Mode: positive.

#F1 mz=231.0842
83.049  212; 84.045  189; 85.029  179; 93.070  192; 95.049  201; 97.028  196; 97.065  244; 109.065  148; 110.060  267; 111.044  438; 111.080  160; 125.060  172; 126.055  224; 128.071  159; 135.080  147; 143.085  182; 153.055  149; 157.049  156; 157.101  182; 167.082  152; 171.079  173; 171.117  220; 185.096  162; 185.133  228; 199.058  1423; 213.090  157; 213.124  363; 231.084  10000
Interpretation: Ion C8H16NaO6+, likely [M+Na]+ of C8H16O6; structure open. Eluted at 55 s.
Annotated peaks: 231.084 C8H16NaO6+ precursor | 199.058 C7H12NaO5+ (CH4O lost) | 157.049 C7H9O4+ (CH7NaO2 lost) | 153.055 C8H9O3+ (H7NaO3 lost) | 125.060 C7H9O2+ | 111.080 C7H11O+ | 111.044 C6H7O2+ | 109.065 C7H9O+ | 97.065 C6H9O+ | 97.028 C5H5O2+ | 95.049 C6H7O+ | 93.070 C7H9+ | 85.029 C4H5O2+ | 83.049 C5H7O+

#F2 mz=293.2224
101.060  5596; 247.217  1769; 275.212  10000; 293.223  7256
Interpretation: Composition C17H29N2O2+; not identified further. Eluted at 395 s.
Annotated peaks: 293.223 C17H29N2O2+ precursor | 275.212 C17H27N2O+ (H2O lost) | 247.217 C16H27N2+ (CH2O2 lost) | 101.060 C5H9O2+

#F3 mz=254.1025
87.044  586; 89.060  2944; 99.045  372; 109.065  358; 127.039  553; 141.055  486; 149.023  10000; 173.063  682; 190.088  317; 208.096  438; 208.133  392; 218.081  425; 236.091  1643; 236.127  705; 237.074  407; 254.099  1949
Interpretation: Composition C12H16NO5+; not identified further. Eluted at 73 s.
Annotated peaks: 236.091 C12H14NO4+ (H2O lost) | 218.081 C12H12NO3+ (2 H2O lost) | 149.023 C8H5O3+ | 141.055 C7H9O3+ | 127.039 C6H7O3+ | 89.060 C4H9O2+ | 87.044 C4H7O2+
Ranked candidates for C12H12O5 [M+NH4]+: 0.23 O=C1OCCOCCOC(=O)c2ccccc21 | 0.77 other

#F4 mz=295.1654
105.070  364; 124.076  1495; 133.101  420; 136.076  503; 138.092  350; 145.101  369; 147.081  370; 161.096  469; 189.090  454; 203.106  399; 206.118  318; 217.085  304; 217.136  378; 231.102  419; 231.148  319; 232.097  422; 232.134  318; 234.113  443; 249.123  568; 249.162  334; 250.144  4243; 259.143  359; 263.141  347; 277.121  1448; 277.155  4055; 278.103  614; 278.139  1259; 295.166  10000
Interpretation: Composition C15H23N2O4+; not identified further. Eluted at 200 s.
Annotated peaks: 295.166 C15H23N2O4+ precursor | 278.139 C15H20NO4+ (NH3 lost) | 277.155 C15H21N2O3+ (H2O lost) | 250.144 C14H20NO3+ (CH3NO lost) | 249.123 C13H17N2O3+ (C2H6O lost) | 234.113 C13H16NO3+ (C2H7NO lost) | 232.134 C14H18NO2+ (CH5NO2 lost) | 232.097 C13H14NO3+ (C2H9NO lost) | 231.102 C14H15O3+ (CH8N2O lost) | 217.085 C13H13O3+ (C2H10N2O lost) | 206.118 C12H16NO2+ (C3H7NO2 lost) | 189.090 C12H13O2+ | 161.096 C11H13O+ | 147.081 C10H11O+ | 145.101 C11H13+ | 138.092 C8H12NO+ | 136.076 C8H10NO+ | 133.101 C10H13+ | 124.076 C7H10NO+ | 105.070 C8H9+

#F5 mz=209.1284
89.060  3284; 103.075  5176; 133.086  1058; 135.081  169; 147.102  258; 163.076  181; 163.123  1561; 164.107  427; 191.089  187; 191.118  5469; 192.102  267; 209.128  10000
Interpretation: Composition C11H17N2O2+; not identified further. Eluted at 167 s.
Annotated peaks: 209.128 C11H17N2O2+ precursor | 192.102 C11H14NO2+ (NH3 lost) | 191.118 C11H15N2O+ (H2O lost) | 164.107 C10H14NO+ (CH3NO lost) | 163.123 C10H15N2+ (CH2O2 lost) | 103.075 C5H11O2+

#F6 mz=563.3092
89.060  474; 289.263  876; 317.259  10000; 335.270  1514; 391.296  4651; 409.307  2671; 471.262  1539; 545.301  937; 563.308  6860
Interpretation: Ion C26H40FN8O5+; neutral C26H39FN8O5, RDBE 11; structure open. Eluted at 409 s.
Annotated peaks: 563.308 C26H40FN8O5+ precursor | 545.301 C26H38FN8O4+ (H2O lost) | 409.307 C24H37N6+ | 317.259 C20H33N2O+ | 289.263 C19H33N2+

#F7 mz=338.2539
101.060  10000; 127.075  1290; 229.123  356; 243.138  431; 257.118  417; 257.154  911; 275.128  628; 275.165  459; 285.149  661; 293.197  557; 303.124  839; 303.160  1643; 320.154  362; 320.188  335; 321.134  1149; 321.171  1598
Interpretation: Ion C16H36NO6+, likely [M+NH4]+ of C16H32O6; structure open. Eluted at 382 s.
Annotated peaks: 293.197 C14H29O6+ (C2H7N lost) | 127.075 C7H11O2+ | 101.060 C5H9O2+

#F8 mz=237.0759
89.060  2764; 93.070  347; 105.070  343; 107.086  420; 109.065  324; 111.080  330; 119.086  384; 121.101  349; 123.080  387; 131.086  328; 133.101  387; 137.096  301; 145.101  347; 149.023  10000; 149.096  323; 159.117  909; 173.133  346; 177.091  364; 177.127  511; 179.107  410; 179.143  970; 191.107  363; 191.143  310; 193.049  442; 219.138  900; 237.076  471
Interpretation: Composition C12H13O5+; not identified further. Eluted at 403 s.
Annotated peaks: 237.076 C12H13O5+ precursor | 193.049 C10H9O4+ (C2H4O lost) | 149.023 C8H5O3+ (C4H8O2 lost) | 107.086 C8H11+ | 89.060 C4H9O2+

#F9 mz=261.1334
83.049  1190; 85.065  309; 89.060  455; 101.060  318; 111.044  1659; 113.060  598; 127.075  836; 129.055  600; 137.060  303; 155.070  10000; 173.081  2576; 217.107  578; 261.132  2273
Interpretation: Composition C12H21O6+; not identified further. Eluted at 233 s.
Annotated peaks: 261.132 C12H21O6+ precursor | 217.107 C10H17O5+ (C2H4O lost) | 173.081 C8H13O4+ (C4H8O2 lost) | 155.070 C8H11O3+ | 129.055 C6H9O3+ | 127.075 C7H11O2+ | 113.060 C6H9O2+ | 111.044 C6H7O2+ | 89.060 C4H9O2+ | 83.049 C5H7O+

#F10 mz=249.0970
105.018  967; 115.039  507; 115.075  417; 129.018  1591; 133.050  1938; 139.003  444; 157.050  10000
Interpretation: Ion C10H17O7+, likely [M+H]+ of C10H16O7; structure open. Class: Carboxylic acids and derivatives. Eluted at 275 s.
Annotated peaks: 157.050 C7H9O4+ (C3H8O3 lost) | 133.050 C5H9O4+ | 129.018 C5H5O4+ | 115.075 C6H11O2+ | 115.039 C5H7O3+ | 105.018 C3H5O4+
Ranked candidates for C10H16O7 [M+H]+: 0.19 5-ethoxy-3-ethoxycarbonyl-3-hydroxy-5-oxopentanoic acid, CCOC(=O)CC(O)(CC(=O)O)C(=O)OCC | 0.16 CCOC(=O)CC(O)(CC(=O)OCC)C(=O)O | 0.65 other

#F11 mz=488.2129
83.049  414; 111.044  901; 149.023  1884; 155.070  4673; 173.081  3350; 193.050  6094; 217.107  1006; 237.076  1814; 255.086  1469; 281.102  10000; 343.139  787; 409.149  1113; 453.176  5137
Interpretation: Ion C22H34NO11+, likely [M+NH4]+ of C22H30O11; structure open. Eluted at 412 s.
Annotated peaks: 453.176 C22H29O10+ (H2O + NH3 lost) | 409.149 C20H25O9+ (C2H9NO2 lost) | 343.139 C16H23O8+ | 281.102 C14H17O6+ | 255.086 C12H15O6+ | 237.076 C12H13O5+ | 217.107 C10H17O5+ | 193.050 C10H9O4+ | 173.081 C8H13O4+ | 155.070 C8H11O3+ | 149.023 C8H5O3+ | 111.044 C6H7O2+ | 83.049 C5H7O+

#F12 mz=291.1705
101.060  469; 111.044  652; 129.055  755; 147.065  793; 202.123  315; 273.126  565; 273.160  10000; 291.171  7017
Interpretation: Composition C16H23N2O3+; not identified further. Eluted at 124 s.
Annotated peaks: 291.171 C16H23N2O3+ precursor | 273.160 C16H21N2O2+ (H2O lost) | 129.055 C6H9O3+ | 111.044 C6H7O2+ | 101.060 C5H9O2+
Ranked candidates for C16H22N2O3 [M+H]+: 0.24 Procaterol, CCC(NC(C)C)C(O)c1ccc(O)c2nc(O)ccc12 | 0.76 other

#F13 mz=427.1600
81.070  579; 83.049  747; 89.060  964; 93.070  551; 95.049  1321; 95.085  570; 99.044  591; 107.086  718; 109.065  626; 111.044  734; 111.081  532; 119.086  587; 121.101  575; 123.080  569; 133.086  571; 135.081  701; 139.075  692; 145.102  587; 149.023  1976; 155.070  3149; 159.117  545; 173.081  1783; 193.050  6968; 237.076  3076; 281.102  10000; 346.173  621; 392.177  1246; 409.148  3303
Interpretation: Ion C20H27O10+, likely [M+H]+ of C20H26O10; structure open. Eluted at 413 s.
Annotated peaks: 409.148 C20H25O9+ (H2O lost) | 281.102 C14H17O6+ | 237.076 C12H13O5+ | 193.050 C10H9O4+ | 173.081 C8H13O4+ | 159.117 C12H15+ | 155.070 C8H11O3+ | 149.023 C8H5O3+ | 145.102 C11H13+ | 139.075 C8H11O2+ | 135.081 C9H11O+ | 133.086 C6H13O3+ | 123.080 C8H11O+ | 121.101 C9H13+ | 119.086 C9H11+ | 111.081 C7H11O+ | 111.044 C6H7O2+ | 109.065 C7H9O+ | 107.086 C8H11+ | 99.044 C5H7O2+ | 95.085 C7H11+ | 95.049 C6H7O+ | 93.070 C7H9+ | 89.060 C4H9O2+ | 83.049 C5H7O+ | 81.070 C6H9+

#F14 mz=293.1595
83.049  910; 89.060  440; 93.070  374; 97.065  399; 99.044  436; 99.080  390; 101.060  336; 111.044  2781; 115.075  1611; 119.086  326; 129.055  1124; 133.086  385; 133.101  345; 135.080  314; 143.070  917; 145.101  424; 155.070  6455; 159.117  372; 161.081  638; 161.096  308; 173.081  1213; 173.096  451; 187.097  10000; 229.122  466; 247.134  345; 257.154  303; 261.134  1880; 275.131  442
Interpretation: Ion C13H25O7+, likely [M+H]+ of C13H24O7; structure open. Eluted at 316 s.
Annotated peaks: 261.134 C12H21O6+ (CH4O lost) | 187.097 C9H15O4+ | 173.096 C12H13O+ | 173.081 C8H13O4+ | 161.081 C7H13O4+ | 155.070 C8H11O3+ | 145.101 C11H13+ | 143.070 C7H11O3+ | 129.055 C6H9O3+ | 115.075 C6H11O2+ | 111.044 C6H7O2+ | 99.044 C5H7O2+ | 89.060 C4H9O2+ | 83.049 C5H7O+

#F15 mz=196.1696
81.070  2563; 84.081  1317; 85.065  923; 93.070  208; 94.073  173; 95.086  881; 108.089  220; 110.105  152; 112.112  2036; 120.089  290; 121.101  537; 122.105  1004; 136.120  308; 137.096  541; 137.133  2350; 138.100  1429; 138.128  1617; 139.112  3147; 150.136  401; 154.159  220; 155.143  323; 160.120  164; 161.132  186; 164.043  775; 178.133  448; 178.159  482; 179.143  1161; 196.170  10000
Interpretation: Composition C12H22NO+; not identified further. Eluted at 418 s.
Annotated peaks: 196.170 C12H22NO+ precursor | 179.143 C12H19O+ (NH3 lost) | 178.159 C12H20N+ (H2O lost) | 161.132 C12H17+ (H2O + NH3 lost) | 155.143 C10H19O+ (C2H3N lost) | 154.159 C10H20N+ (C2H2O lost) | 139.112 C9H15O+ (C3H7N lost) | 138.128 C9H16N+ (C3H6O lost) | 137.133 C10H17+ (C2H5NO lost) | 137.096 C9H13O+ (C3H9N lost) | 121.101 C9H13+ (C3H9NO lost) | 112.112 C7H14N+ (C5H8O lost) | 95.086 C7H11+ | 93.070 C7H9+ | 85.065 C5H9O+ | 84.081 C5H10N+ | 81.070 C6H9+

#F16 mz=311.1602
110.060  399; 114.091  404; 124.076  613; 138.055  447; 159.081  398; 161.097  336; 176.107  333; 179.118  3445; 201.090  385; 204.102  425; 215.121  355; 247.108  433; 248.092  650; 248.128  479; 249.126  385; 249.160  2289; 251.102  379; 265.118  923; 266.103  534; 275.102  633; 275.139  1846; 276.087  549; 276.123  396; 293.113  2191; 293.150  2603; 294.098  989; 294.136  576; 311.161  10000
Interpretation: Tentative composition C15H23N2O5+. Eluted at 163 s.
Annotated peaks: 311.161 C15H23N2O5+ precursor | 293.150 C15H21N2O4+ (H2O lost) | 276.123 C15H18NO4+ (H2O + NH3 lost) | 275.139 C15H19N2O3+ (2 H2O lost) | 266.103 C13H16NO5+ (C2H7N lost) | 265.118 C13H17N2O4+ (C2H6O lost) | 251.102 C12H15N2O4+ (C3H8O lost) | 249.160 C14H21N2O2+ (CH2O3 lost) | 248.128 C14H18NO3+ (CH5NO2 lost) | 248.092 C13H14NO4+ (C2H9NO lost) | 247.108 C13H15N2O3+ (C2H8O2 lost) | 204.102 C12H14NO2+ | 201.090 C13H13O2+ | 179.118 C10H15N2O+ | 176.107 C11H14NO+ | 161.097 C11H13O+ | 159.081 C11H11O+ | 138.055 C7H8NO2+ | 124.076 C7H10NO+ | 114.091 C6H12NO+ | 110.060 C6H8NO+

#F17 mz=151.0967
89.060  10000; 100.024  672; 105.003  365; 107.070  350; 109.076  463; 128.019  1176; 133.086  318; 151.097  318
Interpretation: Composition C6H15O4+; not identified further. Class: Organooxygen compounds. Possibly formed in the source. Eluted at 59 s.
Annotated peaks: 151.097 C6H15O4+ precursor | 89.060 C4H9O2+ (C2H6O2 lost)

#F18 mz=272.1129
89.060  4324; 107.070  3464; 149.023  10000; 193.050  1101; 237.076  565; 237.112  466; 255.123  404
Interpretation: Composition C12H18NO6+; not identified further. Class: Benzene and substituted derivatives. Eluted at 263 s.
Annotated peaks: 237.076 C12H13O5+ (H2O + NH3 lost) | 193.050 C10H9O4+ (C2H9NO2 lost) | 149.023 C8H5O3+ | 107.070 C4H11O3+ | 89.060 C4H9O2+

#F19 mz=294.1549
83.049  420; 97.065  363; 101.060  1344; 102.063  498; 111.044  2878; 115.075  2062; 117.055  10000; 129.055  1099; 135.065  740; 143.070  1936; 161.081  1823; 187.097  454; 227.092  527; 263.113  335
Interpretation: Ion C12H24NO7+, likely [M+NH4]+ of C12H20O7; structure open. Eluted at 389 s.
Annotated peaks: 227.092 C11H15O5+ (CH9NO2 lost) | 187.097 C9H15O4+ | 161.081 C7H13O4+ | 143.070 C7H11O3+ | 135.065 C5H11O4+ | 129.055 C6H9O3+ | 117.055 C5H9O3+ | 115.075 C6H11O2+ | 111.044 C6H7O2+ | 101.060 C5H9O2+ | 83.049 C5H7O+

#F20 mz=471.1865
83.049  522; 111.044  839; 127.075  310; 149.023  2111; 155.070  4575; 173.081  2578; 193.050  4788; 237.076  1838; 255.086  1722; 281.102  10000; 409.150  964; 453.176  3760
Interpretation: Tentative composition C22H31O11+. Eluted at 413 s.
Annotated peaks: 453.176 C22H29O10+ (H2O lost) | 409.150 C20H25O9+ (C2H6O2 lost) | 281.102 C14H17O6+ | 255.086 C12H15O6+ | 237.076 C12H13O5+ | 193.050 C10H9O4+ | 173.081 C8H13O4+ | 155.070 C8H11O3+ | 149.023 C8H5O3+ | 111.044 C6H7O2+ | 83.049 C5H7O+

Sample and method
Source given for the study: environmental samples
Acquired on: Q Exactive
Study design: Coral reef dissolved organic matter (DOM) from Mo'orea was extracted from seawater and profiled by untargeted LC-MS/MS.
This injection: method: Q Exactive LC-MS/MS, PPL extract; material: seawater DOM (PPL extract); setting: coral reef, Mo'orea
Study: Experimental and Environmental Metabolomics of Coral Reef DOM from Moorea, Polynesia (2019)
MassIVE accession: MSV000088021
